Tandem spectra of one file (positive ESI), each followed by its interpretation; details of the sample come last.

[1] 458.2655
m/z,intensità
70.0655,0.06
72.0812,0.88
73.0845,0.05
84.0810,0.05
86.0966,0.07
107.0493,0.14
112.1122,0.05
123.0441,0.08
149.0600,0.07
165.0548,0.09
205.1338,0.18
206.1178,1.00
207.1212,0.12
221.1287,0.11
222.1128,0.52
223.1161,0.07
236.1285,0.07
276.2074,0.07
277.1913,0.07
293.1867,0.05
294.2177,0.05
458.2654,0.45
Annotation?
C25H36N3O5+; most likely C25H35N3O5 as [M+H]+. No structure assigned. Likely class: Phenols. RT = 142 s.
Peaks: 458.2654 precursor; 294.2177 C16H28N3O2+; 293.1867 C16H25N2O3+; 277.1913 C16H25N2O2+; 276.2074 C16H26N3O+; 236.1285 C13H18NO3+; 222.1128 C12H16NO3+; 221.1287 C12H17N2O2+; 206.1178 C12H16NO2+; 205.1338 C12H17N2O+; 165.0548 C9H9O3+; 149.0600 C9H9O2+; 123.0441 C7H7O2+; 112.1122 C7H14N+; 107.0493 C7H7O+; 86.0966 C5H12N+; 84.0810 C5H10N+; 72.0812 C4H10N+; 70.0655 C4H8N+
Chance of each structure for C25H35N3O5 [M+H]+: 10% NCCCCN(CCCNC(=O)CCc1ccc(O)cc1)C(=O)CCc1ccc(O)c(O)c1 (in silico); 6% NCCCCN(CCCNC(=O)CCc1ccc(O)c(O)c1)C(=O)CCc1ccc(O)cc1 (in silico); 84% not listed

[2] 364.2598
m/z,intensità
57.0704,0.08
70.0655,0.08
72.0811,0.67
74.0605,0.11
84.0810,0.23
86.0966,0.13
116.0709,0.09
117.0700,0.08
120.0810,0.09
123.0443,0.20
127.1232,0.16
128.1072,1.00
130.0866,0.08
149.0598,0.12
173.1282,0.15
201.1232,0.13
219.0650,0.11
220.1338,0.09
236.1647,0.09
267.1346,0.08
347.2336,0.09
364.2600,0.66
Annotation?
C20H34N3O3+; most likely C20H33N3O3 as [M+H]+. No structure assigned. RT = 141 s.
Peaks: 364.2600 precursor; 347.2336 C20H31N2O3+ (NH3 lost); 236.1647 C14H22NO2+; 220.1338 C13H18NO2+; 201.1232 C9H17N2O3+; 173.1282 C8H17N2O2+; 149.0598 C9H9O2+; 130.0866 C6H12NO2+; 128.1072 C7H14NO+; 127.1232 C7H15N2+; 123.0443 C7H7O2+; 120.0810 C8H10N+; 117.0700 C9H9+; 116.0709 C5H10NO2+; 86.0966 C5H12N+; 84.0810 C5H10N+; 74.0605 C3H8NO+; 72.0811 C4H10N+; 70.0655 C4H8N+; 57.0704 C4H9+

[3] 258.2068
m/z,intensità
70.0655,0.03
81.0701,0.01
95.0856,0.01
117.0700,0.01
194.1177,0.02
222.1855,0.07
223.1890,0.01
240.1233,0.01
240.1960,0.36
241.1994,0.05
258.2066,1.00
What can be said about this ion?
Ion formula C14H28NO3+; adduct and structure open. RT = 145 s.
Peaks: 258.2066 precursor; 240.1960 C14H26NO2+ (H2O lost); 222.1855 C14H24NO+ (2 H2O lost); 70.0655 C4H8N+

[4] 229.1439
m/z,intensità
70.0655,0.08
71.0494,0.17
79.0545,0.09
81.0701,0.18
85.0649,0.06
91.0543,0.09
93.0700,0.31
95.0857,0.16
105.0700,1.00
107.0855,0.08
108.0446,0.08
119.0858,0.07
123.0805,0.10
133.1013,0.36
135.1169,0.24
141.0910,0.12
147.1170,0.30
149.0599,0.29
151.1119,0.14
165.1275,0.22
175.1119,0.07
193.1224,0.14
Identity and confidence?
C12H21O4+; most likely C12H20O4 as [M+H]+. No structure assigned. RT = 128 s.
Peaks: 193.1224 C12H17O2+ (2 H2O lost); 175.1119 C12H15O+ (3 H2O lost); 165.1275 C11H17O+ (CH2O2 + H2O lost); 151.1119 C10H15O+ (C2H6O3 lost); 149.0599 C9H9O2+ (C3H12O2 lost); 147.1170 C11H15+ (CH6O4 lost); 141.0910 C8H13O2+ (C4H8O2 lost); 135.1169 C10H15+ (C2H6O4 lost); 133.1013 C10H13+ (C2H8O4 lost); 123.0805 C8H11O+; 119.0858 C9H11+; 107.0855 C8H11+; 105.0700 C8H9+; 95.0857 C7H11+; 93.0700 C7H9+; 91.0543 C7H7+; 85.0649 C5H9O+; 81.0701 C6H9+; 79.0545 C6H7+; 71.0494 C4H7O+

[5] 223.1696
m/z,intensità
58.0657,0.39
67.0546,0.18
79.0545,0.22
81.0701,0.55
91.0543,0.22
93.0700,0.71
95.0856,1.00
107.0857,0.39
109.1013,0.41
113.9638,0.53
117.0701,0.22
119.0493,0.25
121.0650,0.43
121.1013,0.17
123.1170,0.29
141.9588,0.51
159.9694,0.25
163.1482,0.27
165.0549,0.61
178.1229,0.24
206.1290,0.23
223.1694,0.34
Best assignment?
Ion formula C14H23O2+; adduct and structure open. RT = 145 s.
Peaks: 223.1694 precursor; 163.1482 C12H19+ (C2H4O2 lost); 123.1170 C9H15+; 121.0650 C8H9O+; 119.0493 C8H7O+; 117.0701 C9H9+; 109.1013 C8H13+; 107.0857 C8H11+; 95.0856 C7H11+; 93.0700 C7H9+; 91.0543 C7H7+; 81.0701 C6H9+; 79.0545 C6H7+; 67.0546 C5H7+
Chance of each structure for C14H22O2 [M+H]+: 5% 14-methyl-1-oxacyclotetradeca-3,5-dien-2-one, CC1CCCCCCCC=CC=CC(=O)O1; 4% 13-ethyl-1-oxacyclotrideca-6,9-dien-2-one, CCC1CCC=CCC=CCCCC(=O)O1; 91% not listed

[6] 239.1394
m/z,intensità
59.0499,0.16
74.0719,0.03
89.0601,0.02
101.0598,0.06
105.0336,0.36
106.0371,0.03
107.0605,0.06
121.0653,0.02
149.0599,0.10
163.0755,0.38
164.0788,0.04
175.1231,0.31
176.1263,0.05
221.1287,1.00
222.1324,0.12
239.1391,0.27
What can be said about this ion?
Ion formula C12H19N2O3+; adduct and structure open. RT = 125 s.
Peaks: 239.1391 precursor; 221.1287 C12H17N2O2+ (H2O lost); 175.1231 C11H15N2+ (CH2O2 + H2O lost); 163.0755 C10H11O2+ (C2H8N2O lost); 149.0599 C9H9O2+ (C3H10N2O lost); 107.0605 C6H7N2+; 105.0336 C7H5O+; 101.0598 C5H9O2+; 59.0499 C3H7O+
Chance of each structure for C12H15NO3 [M+NH4]+: 16% Carbofuran, CNC(=O)Oc1cccc2c1OC(C)(C)C2; 84% not listed

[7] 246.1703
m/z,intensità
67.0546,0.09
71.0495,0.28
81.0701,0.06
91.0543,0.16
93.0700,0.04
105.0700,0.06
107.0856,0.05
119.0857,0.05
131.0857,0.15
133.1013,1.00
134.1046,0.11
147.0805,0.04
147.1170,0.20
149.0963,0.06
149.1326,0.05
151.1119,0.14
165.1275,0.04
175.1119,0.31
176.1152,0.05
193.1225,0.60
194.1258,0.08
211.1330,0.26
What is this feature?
C12H24NO4+; most likely C12H20O4 as [M+NH4]+. No structure assigned. RT = 138 s.
Peaks: 211.1330 C12H19O3+ (H2O + NH3 lost); 193.1225 C12H17O2+ (2 H2O + NH3 lost); 175.1119 C12H15O+ (H9NO3 lost); 165.1275 C11H17O+ (CH7NO3 lost); 151.1119 C10H15O+ (C2H9NO3 lost); 149.1326 C11H17+ (CH7NO4 lost); 149.0963 C10H13O+ (C2H11NO3 lost); 147.1170 C11H15+ (CH9NO4 lost); 133.1013 C10H13+; 131.0857 C10H11+; 119.0857 C9H11+; 107.0856 C8H11+; 105.0700 C8H9+; 93.0700 C7H9+; 91.0543 C7H7+; 81.0701 C6H9+; 71.0495 C4H7O+; 67.0546 C5H7+
Chance of each structure for C12H20O4 [M+NH4]+: 19% 11-hydroxy-9,10-dihydrojasmonic acid, CC(O)CCCC1C(=O)CCC1CC(=O)O; 3% 12-hydroxy-9,10-dihydrojasmonic acid, O=C(O)CC1CCC(=O)C1CCCCCO; 78% not listed

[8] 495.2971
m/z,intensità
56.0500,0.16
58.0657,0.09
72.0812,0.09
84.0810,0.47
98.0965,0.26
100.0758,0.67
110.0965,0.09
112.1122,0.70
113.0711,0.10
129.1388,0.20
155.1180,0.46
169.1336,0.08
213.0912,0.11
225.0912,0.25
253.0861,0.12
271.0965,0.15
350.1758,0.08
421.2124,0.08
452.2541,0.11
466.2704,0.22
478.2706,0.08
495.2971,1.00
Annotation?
C28H39N4O4+; most likely C28H38N4O4 as [M+H]+. No structure assigned. Likely class: Macrolactams. RT = 137 s.
Peaks: 495.2971 precursor; 478.2706 C28H36N3O4+ (NH3 lost); 466.2704 C27H36N3O4+ (CH3N lost); 452.2541 C26H34N3O4+ (C2H5N lost); 421.2124 C25H29N2O4+ (C3H10N2 lost); 350.1758 C22H24NO3+; 271.0965 C16H15O4+; 253.0861 C16H13O3+; 225.0912 C15H13O2+; 213.0912 C14H13O2+; 169.1336 C9H17N2O+; 155.1180 C8H15N2O+; 129.1388 C7H17N2+; 113.0711 C5H9N2O+; 112.1122 C7H14N+; 110.0965 C7H12N+; 100.0758 C5H10NO+; 98.0965 C6H12N+; 84.0810 C5H10N+; 72.0812 C4H10N+; 58.0657 C3H8N+; 56.0500 C3H6N+
Chance of each structure for C28H38N4O4 [M+H]+: 17% O=C1CC2NCCCNCCCCN(CCCN1)C(=O)CCc1ccc(O)c(c1)Oc1ccc2cc1 (in silico); 3% O=C1CC2NCCCNCCCCN(CCCN1)C(=O)C(Cc1ccc(O)cc1)c1cc2ccc1O (in silico); 80% not listed

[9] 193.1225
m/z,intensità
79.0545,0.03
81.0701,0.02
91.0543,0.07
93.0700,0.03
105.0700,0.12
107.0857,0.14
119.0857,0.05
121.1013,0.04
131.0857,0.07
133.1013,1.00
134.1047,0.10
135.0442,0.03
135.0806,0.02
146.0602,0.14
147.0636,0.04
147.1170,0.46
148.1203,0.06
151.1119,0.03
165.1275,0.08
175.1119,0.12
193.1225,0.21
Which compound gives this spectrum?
Ion formula C12H17O2+; adduct and structure open. RT = 145 s.
Peaks: 193.1225 precursor; 175.1119 C12H15O+ (H2O lost); 165.1275 C11H17O+ (CO lost); 147.1170 C11H15+ (CH2O2 lost); 133.1013 C10H13+ (C2H4O2 lost); 131.0857 C10H11+ (C2H6O2 lost); 119.0857 C9H11+ (C3H6O2 lost); 107.0857 C8H11+ (C4H6O2 lost); 105.0700 C8H9+ (C4H8O2 lost); 91.0543 C7H7+

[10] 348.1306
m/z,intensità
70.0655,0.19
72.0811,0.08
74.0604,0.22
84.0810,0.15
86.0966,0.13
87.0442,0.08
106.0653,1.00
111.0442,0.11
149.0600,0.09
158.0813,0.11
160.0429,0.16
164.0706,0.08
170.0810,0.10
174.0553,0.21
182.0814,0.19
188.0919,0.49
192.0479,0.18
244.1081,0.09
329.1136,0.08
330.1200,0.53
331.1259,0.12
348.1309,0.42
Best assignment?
Level 4: C15H18N5O5+. RT = 127 s.
Peaks: 348.1309 precursor; 330.1200 C15H16N5O4+ (H2O lost); 244.1081 C13H14N3O2+; 188.0919 C8H14NO4+; 182.0814 C9H12NO3+; 174.0553 C10H8NO2+; 170.0810 C8H12NO3+; 164.0706 C9H10NO2+; 158.0813 C7H12NO3+; 149.0600 C9H9O2+; 111.0442 C6H7O2+; 106.0653 C7H8N+; 87.0442 C4H7O2+; 86.0966 C5H12N+; 84.0810 C5H10N+; 74.0604 C3H8NO+; 72.0811 C4H10N+; 70.0655 C4H8N+

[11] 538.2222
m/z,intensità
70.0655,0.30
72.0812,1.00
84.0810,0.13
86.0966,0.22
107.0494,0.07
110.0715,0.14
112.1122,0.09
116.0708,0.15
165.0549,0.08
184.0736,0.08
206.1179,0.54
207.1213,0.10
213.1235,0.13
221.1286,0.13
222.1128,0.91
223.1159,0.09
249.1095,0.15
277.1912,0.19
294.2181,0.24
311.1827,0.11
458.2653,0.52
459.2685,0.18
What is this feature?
C25H36N3O8S+; most likely C25H35N3O8S as [M+H]+. No structure assigned. RT = 143 s.
Peaks: 458.2653 C25H36N3O5+ (SO3 lost); 311.1827 C21H27S+; 294.2181 C16H28N3O2+; 277.1912 C16H25N2O2+; 222.1128 C12H16NO3+; 221.1286 C12H17N2O2+; 213.1235 C10H17N2O3+; 206.1179 C12H16NO2+; 165.0549 C9H9O3+; 116.0708 C5H10NO2+; 112.1122 C7H14N+; 110.0715 C5H8N3+; 107.0494 C7H7O+; 86.0966 C5H12N+; 84.0810 C5H10N+; 72.0812 C4H10N+; 70.0655 C4H8N+

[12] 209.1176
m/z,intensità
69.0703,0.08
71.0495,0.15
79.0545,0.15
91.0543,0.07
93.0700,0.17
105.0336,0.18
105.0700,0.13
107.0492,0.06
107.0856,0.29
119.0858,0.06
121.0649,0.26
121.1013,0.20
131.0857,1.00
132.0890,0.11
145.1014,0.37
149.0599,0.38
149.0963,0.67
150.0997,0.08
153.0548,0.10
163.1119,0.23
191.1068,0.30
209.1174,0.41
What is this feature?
Ion formula C12H17O3+; adduct and structure open. RT = 143 s.
Peaks: 209.1174 precursor; 191.1068 C12H15O2+ (H2O lost); 163.1119 C11H15O+ (CH2O2 lost); 153.0548 C8H9O3+ (C4H8 lost); 149.0963 C10H13O+ (C2H4O2 lost); 149.0599 C9H9O2+ (C3H8O lost); 145.1014 C11H13+ (CH2O2 + H2O lost); 131.0857 C10H11+ (C2H6O3 lost); 121.0649 C8H9O+ (C4H8O2 lost); 119.0858 C9H11+ (C3H6O3 lost); 107.0856 C8H11+; 107.0492 C7H7O+; 105.0700 C8H9+; 105.0336 C7H5O+; 93.0700 C7H9+; 91.0543 C7H7+; 79.0545 C6H7+; 71.0495 C4H7O+; 69.0703 C5H9+

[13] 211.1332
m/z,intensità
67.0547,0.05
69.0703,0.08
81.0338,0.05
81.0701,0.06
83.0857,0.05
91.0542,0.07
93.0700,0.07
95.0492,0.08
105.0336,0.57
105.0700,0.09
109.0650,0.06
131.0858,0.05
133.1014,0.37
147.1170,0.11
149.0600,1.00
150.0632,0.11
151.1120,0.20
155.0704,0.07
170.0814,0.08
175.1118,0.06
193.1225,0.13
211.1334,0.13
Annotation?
Ion formula C12H19O3+; adduct and structure open. RT = 133 s.
Peaks: 211.1334 precursor; 193.1225 C12H17O2+ (H2O lost); 175.1118 C12H15O+ (2 H2O lost); 155.0704 C8H11O3+ (C4H8 lost); 151.1120 C10H15O+ (C2H4O2 lost); 149.0600 C9H9O2+ (C3H10O lost); 147.1170 C11H15+ (CH2O2 + H2O lost); 133.1014 C10H13+ (C2H6O3 lost); 131.0858 C10H11+ (C2H8O3 lost); 109.0650 C7H9O+; 105.0700 C8H9+; 105.0336 C7H5O+; 95.0492 C6H7O+; 93.0700 C7H9+; 91.0542 C7H7+; 83.0857 C6H11+; 81.0701 C6H9+; 81.0338 C5H5O+; 69.0703 C5H9+; 67.0547 C5H7+

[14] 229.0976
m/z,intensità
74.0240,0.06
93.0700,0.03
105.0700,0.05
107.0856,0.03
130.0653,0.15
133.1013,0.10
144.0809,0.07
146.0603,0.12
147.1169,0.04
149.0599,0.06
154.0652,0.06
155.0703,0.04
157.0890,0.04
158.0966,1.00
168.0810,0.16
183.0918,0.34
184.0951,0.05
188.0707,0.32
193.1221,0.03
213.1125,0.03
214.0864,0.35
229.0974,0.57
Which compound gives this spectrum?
Ion formula C13H13N2O2+; adduct and structure open. RT = 132 s.
Peaks: 229.0974 precursor; 188.0707 C11H10NO2+ (C2H3N lost); 183.0918 C12H11N2+ (CH2O2 lost); 168.0810 C12H10N+ (CH3NO2 lost); 158.0966 C11H12N+ (C2HNO2 lost); 154.0652 C11H8N+ (C2H5NO2 lost); 149.0599 C9H9O2+ (C4H4N2 lost); 146.0603 C9H8NO+ (C4H5NO lost); 144.0809 C10H10N+ (C3H3NO2 lost); 133.1013 C10H13+ (C3N2O2 lost); 130.0653 C9H8N+ (C4H5NO2 lost); 105.0700 C8H9+; 74.0240 C2H4NO2+

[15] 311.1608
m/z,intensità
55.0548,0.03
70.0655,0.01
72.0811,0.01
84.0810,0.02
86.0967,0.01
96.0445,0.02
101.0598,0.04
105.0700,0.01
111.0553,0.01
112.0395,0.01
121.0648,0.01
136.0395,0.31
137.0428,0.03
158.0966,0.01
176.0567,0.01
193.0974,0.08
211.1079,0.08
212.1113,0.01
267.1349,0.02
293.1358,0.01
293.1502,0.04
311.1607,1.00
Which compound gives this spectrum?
C15H23N2O5+ fits the precursor and fragments; [M+H]+ of C15H22N2O5. Structure not assigned. RT = 130 s.
Peaks: 311.1607 precursor; 293.1502 C15H21N2O4+ (H2O lost); 267.1349 C13H19N2O4+ (C2H4O lost); 211.1079 C10H15N2O3+; 193.0974 C10H13N2O2+; 136.0395 C7H6NO2+; 105.0700 C8H9+; 101.0598 C5H9O2+; 96.0445 C5H6NO+; 86.0967 C5H12N+; 84.0810 C5H10N+; 55.0548 C4H7+

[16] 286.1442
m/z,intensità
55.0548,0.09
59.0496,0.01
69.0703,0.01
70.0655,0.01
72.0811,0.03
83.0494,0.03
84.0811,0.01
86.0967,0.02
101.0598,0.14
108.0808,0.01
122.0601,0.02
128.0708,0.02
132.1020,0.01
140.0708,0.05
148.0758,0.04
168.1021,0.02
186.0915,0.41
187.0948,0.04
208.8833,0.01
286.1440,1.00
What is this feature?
Ion formula C17H20NO3+; adduct and structure open. RT = 129 s.
Peaks: 286.1440 precursor; 186.0915 C12H12NO+; 168.1021 C9H14NO2+; 148.0758 C9H10NO+; 140.0708 C7H10NO2+; 128.0708 C6H10NO2+; 101.0598 C5H9O2+; 86.0967 C5H12N+; 83.0494 C5H7O+; 72.0811 C4H10N+; 55.0548 C4H7+

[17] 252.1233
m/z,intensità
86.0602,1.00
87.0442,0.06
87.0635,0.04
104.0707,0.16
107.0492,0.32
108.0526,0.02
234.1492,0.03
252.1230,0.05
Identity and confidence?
C13H18NO4+; most likely C13H17NO4 as [M+H]+. No structure assigned. RT = 127 s.
Peaks: 252.1230 precursor; 107.0492 C7H7O+; 104.0707 C4H10NO2+; 87.0442 C4H7O2+; 86.0602 C4H8NO+
Chance of each structure for C13H17NO4 [M+H]+: 21% O=C(O)CCCNC(=O)CCc1ccc(O)cc1 (in silico); 79% not listed

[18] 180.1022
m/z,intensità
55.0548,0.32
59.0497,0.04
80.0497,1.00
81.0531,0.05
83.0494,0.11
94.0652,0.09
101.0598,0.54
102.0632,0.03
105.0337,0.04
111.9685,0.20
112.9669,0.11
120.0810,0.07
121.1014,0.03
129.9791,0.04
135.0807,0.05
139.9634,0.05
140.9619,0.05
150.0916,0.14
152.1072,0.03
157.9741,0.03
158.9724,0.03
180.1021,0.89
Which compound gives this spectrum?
Ion formula C10H14NO2+; adduct and structure open. RT = 132 s.
Peaks: 180.1021 precursor; 150.0916 C9H12NO+ (CH2O lost); 135.0807 C9H11O+ (CH3NO lost); 120.0810 C8H10N+ (C2H4O2 lost); 105.0337 C7H5O+ (C3H9NO lost); 101.0598 C5H9O2+ (C5H5N lost); 94.0652 C6H8N+ (C4H6O2 lost); 83.0494 C5H7O+ (C5H7NO lost); 80.0497 C5H6N+; 59.0497 C3H7O+; 55.0548 C4H7+
Chance of each structure for C10H14NO2 [M]+: 16% carboxybutylpyridinium, O=C(O)CCCC[n+]1ccccc1; 84% not listed

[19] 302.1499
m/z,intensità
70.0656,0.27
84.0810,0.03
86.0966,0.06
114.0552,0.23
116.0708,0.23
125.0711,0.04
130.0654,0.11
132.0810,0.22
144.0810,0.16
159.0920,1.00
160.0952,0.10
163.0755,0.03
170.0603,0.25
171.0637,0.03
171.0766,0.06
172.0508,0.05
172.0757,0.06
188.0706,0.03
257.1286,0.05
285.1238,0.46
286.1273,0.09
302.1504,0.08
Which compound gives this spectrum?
[M+H]+ of C16H19N3O3. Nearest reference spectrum trp-pro, NC(Cc1c[nH]c2ccccc12)C(=O)N1CCCC1C(=O)O; the fit is partial, so an isomer is as likely. Compound class: Organic acids and derivatives > Carboxylic acids and derivatives. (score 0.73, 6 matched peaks). RT = 141 s.
Peaks: 302.1504 precursor; 285.1238 C16H17N2O3+ (NH3 lost); 257.1286 C15H17N2O2+ (CH3NO lost); 170.0603 C11H8NO+; 159.0920 C10H11N2+; 144.0810 C10H10N+; 132.0810 C9H10N+

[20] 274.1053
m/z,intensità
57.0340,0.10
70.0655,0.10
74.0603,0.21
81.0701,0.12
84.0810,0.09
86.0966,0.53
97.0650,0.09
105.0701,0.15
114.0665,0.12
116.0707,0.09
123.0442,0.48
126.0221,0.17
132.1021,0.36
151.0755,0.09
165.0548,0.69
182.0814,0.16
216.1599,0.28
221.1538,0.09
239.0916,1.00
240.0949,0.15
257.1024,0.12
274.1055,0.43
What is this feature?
C13H17NNaO4+; most likely C13H17NO4 as [M+Na]+. No structure assigned. Likely class: Carboxylic acids and derivatives. This ion alone may not settle the call. RT = 128 s.
Peaks: 274.1055 precursor; 257.1024 C13H16NNaO3+•; 182.0814 C9H12NO3+ (C4H5NaO lost); 165.0548 C9H9O3+; 151.0755 C9H11O2+; 132.1021 C6H14NO2+; 123.0442 C7H7O2+; 116.0707 C5H10NO2+; 105.0701 C8H9+; 97.0650 C6H9O+; 86.0966 C5H12N+; 84.0810 C5H10N+; 81.0701 C6H9+; 74.0603 C3H8NO+; 70.0655 C4H8N+; 57.0340 C3H5O+

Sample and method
Organism or sample type: Mus musculus
MS platform: Q Exactive
Method: C18 positive mode DDA Q Exactive
Material: feces
Dataset: Maternal Infant Mouse Antibiotics
